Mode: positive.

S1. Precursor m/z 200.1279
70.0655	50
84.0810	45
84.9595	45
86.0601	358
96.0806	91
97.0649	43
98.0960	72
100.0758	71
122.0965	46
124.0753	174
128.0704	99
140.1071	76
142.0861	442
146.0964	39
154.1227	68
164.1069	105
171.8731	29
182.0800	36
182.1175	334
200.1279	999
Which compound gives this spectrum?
The ion is C10H18NO3+. Observed at 0.4 min.
Peak assignments: 70.0655 = C4H8N+ | 84.0810 = C5H10N+ | 86.0601 = C4H8NO+ | 96.0806 = C6H10N+ | 97.0649 = C6H9O+ | 98.0960 = C6H12N+ | 100.0758 = C5H10NO+ | 122.0965 = C8H12N+ (C2H6O3 lost) | 124.0753 = C7H10NO+ (C3H8O2 lost) | 128.0704 = C6H10NO2+ (C4H8O lost) | 140.1071 = C8H14NO+ (C2H4O2 lost) | 142.0861 = C7H12NO2+ (C3H6O lost) | 146.0964 = C10H12N+ (3 H2O lost) | 154.1227 = C9H16NO+ (CH2O2 lost) | 164.1069 = C10H14NO+ (2 H2O lost) | 182.1175 = C10H16NO2+ (H2O lost) | 200.1279 = C10H18NO3+ (precursor)

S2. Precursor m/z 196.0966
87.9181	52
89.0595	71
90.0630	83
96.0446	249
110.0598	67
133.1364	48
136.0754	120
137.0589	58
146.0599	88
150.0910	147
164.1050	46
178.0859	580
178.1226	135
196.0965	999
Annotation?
C10H14NO3+; most likely C10H13NO3 as [M+H]+. No structure assigned. Observed at 0.5 min.
Peak assignments: 89.0595 = C4H9O2+ | 96.0446 = C5H6NO+ | 110.0598 = C6H8NO+ (C4H6O2 lost) | 136.0754 = C8H10NO+ (C2H4O2 lost) | 137.0589 = C8H9O2+ (C2H5NO lost) | 146.0599 = C9H8NO+ (CH6O2 lost) | 150.0910 = C9H12NO+ (CH2O2 lost) | 178.0859 = C10H12NO2+ (H2O lost) | 196.0965 = C10H14NO3+ (precursor)

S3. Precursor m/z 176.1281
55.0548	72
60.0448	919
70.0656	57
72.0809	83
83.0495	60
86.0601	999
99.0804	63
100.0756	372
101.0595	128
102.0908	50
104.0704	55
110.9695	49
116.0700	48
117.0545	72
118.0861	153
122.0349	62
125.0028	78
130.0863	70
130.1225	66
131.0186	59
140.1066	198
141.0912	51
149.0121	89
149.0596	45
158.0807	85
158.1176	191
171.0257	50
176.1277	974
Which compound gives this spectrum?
C8H18NO3+; most likely C8H17NO3 as [M+H]+. No structure assigned. Observed at 0.4 min.
Peak assignments: 55.0548 = C4H7+ | 60.0448 = C2H6NO+ | 70.0656 = C4H8N+ | 72.0809 = C4H10N+ | 83.0495 = C5H7O+ (C3H11NO2 lost) | 86.0601 = C4H8NO+ (C4H10O2 lost) | 99.0804 = C6H11O+ (C2H7NO2 lost) | 100.0756 = C5H10NO+ (C3H8O2 lost) | 101.0595 = C5H9O2+ (C3H9NO lost) | 102.0908 = C5H12NO+ (C3H6O2 lost) | 104.0704 = C4H10NO2+ (C4H8O lost) | 116.0700 = C5H10NO2+ (C3H8O lost) | 117.0545 = C5H9O3+ (C3H9N lost) | 118.0861 = C5H12NO2+ (C3H6O lost) | 130.0863 = C6H12NO2+ (C2H6O lost) | 130.1225 = C7H16NO+ (CH2O2 lost) | 140.1066 = C8H14NO+ (2 H2O lost) | 141.0912 = C8H13O2+ (H2O + NH3 lost) | 158.1176 = C8H16NO2+ (H2O lost) | 176.1277 = C8H18NO3+ (precursor)

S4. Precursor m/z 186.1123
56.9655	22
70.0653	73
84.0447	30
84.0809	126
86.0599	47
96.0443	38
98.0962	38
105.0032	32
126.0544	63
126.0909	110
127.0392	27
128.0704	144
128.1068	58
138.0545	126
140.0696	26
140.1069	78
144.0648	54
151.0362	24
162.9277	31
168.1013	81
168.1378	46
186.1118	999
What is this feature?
The ion is C9H16NO3+. Observed at 0.4 min.
Peak assignments: 70.0653 = C4H8N+ | 84.0447 = C4H6NO+ | 84.0809 = C5H10N+ | 86.0599 = C4H8NO+ | 96.0443 = C5H6NO+ (C4H10O2 lost) | 98.0962 = C6H12N+ (C3H4O3 lost) | 126.0544 = C6H8NO2+ (C3H8O lost) | 126.0909 = C7H12NO+ (C2H4O2 lost) | 127.0392 = C6H7O3+ (C3H9N lost) | 128.0704 = C6H10NO2+ (C3H6O lost) | 128.1068 = C7H14NO+ (C2H2O2 lost) | 138.0545 = C7H8NO2+ (C2H8O lost) | 140.0696 = C7H10NO2+ (C2H6O lost) | 140.1069 = C8H14NO+ (CH2O2 lost) | 144.0648 = C6H10NO3+ (C3H6 lost) | 168.1013 = C9H14NO2+ (H2O lost) | 186.1118 = C9H16NO3+ (precursor)

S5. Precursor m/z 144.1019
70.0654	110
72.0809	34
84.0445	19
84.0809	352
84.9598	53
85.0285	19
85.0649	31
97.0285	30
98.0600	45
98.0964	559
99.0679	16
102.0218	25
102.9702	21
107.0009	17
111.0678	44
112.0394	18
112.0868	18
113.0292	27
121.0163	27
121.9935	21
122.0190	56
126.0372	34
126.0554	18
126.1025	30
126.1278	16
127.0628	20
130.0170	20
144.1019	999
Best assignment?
The ion is C7H14NO2+. Observed at 0.4 min.
Peak assignments: 70.0654 = C4H8N+ (C3H6O2 lost) | 72.0809 = C4H10N+ (C3H4O2 lost) | 84.0809 = C5H10N+ (C2H4O2 lost) | 85.0649 = C5H9O+ (C2H5NO lost) | 98.0600 = C5H8NO+ (C2H6O lost) | 98.0964 = C6H12N+ (CH2O2 lost) | 144.1019 = C7H14NO2+ (precursor)

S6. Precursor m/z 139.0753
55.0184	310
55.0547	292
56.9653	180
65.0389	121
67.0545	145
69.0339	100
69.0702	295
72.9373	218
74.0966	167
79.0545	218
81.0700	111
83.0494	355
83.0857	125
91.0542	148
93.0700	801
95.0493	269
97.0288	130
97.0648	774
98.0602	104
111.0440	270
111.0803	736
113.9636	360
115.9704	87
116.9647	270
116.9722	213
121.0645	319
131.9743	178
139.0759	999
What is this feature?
The ion is C8H11O2+. Observed at 0.5 min.
Peak assignments: 55.0184 = C3H3O+ (C5H8O lost) | 55.0547 = C4H7+ (C4H4O2 lost) | 65.0389 = C5H5+ (C3H6O2 lost) | 67.0545 = C5H7+ (C3H4O2 lost) | 69.0339 = C4H5O+ (C4H6O lost) | 69.0702 = C5H9+ (C3H2O2 lost) | 79.0545 = C6H7+ (C2H4O2 lost) | 81.0700 = C6H9+ (C2H2O2 lost) | 83.0494 = C5H7O+ (C3H4O lost) | 83.0857 = C6H11+ (C2O2 lost) | 91.0542 = C7H7+ (CH4O2 lost) | 93.0700 = C7H9+ (CH2O2 lost) | 95.0493 = C6H7O+ (C2H4O lost) | 97.0288 = C5H5O2+ (C3H6 lost) | 97.0648 = C6H9O+ (C2H2O lost) | 111.0440 = C6H7O2+ (C2H4 lost) | 111.0803 = C7H11O+ (CO lost) | 121.0645 = C8H9O+ (H2O lost) | 139.0759 = C8H11O2+ (precursor)

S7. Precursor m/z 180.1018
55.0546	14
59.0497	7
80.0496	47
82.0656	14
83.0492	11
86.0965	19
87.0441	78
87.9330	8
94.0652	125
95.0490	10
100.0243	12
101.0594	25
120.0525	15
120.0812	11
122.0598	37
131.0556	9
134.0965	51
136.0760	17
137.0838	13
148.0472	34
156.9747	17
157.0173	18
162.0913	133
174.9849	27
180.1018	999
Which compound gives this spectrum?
The ion is C10H14NO2+. Observed at 0.4 min.
Peak assignments: 55.0546 = C4H7+ | 59.0497 = C3H7O+ | 80.0496 = C5H6N+ | 82.0656 = C5H8N+ (C5H6O2 lost) | 83.0492 = C5H7O+ (C5H7NO lost) | 87.0441 = C4H7O2+ (C6H7N lost) | 94.0652 = C6H8N+ (C4H6O2 lost) | 95.0490 = C6H7O+ (C4H7NO lost) | 101.0594 = C5H9O2+ (C5H5N lost) | 120.0812 = C8H10N+ (C2H4O2 lost) | 122.0598 = C7H8NO+ (C3H6O lost) | 134.0965 = C9H12N+ (CH2O2 lost) | 136.0760 = C8H10NO+ (C2H4O lost) | 162.0913 = C10H12NO+ (H2O lost) | 180.1018 = C10H14NO2+ (precursor)

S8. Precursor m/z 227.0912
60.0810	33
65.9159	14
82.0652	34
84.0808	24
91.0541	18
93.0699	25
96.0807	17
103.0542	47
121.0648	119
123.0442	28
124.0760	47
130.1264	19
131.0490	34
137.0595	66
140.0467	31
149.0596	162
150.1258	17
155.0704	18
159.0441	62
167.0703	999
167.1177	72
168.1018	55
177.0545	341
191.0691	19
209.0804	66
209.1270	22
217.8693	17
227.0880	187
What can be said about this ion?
C11H15O5+; most likely C11H14O5 as [M+H]+. No structure assigned. Observed at 0.4 min.
Peak assignments: 103.0542 = C8H7+ | 121.0648 = C8H9O+ | 137.0595 = C8H9O2+ (C3H6O3 lost) | 149.0596 = C9H9O2+ (C2H6O3 lost) | 159.0441 = C10H7O2+ (CH8O3 lost) | 167.0703 = C9H11O3+ (C2H4O2 lost) | 177.0545 = C10H9O3+ (CH6O2 lost) | 209.0804 = C11H13O4+ (H2O lost)

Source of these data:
Source given for the study: environmental samples
MS platform: Q Exactive
This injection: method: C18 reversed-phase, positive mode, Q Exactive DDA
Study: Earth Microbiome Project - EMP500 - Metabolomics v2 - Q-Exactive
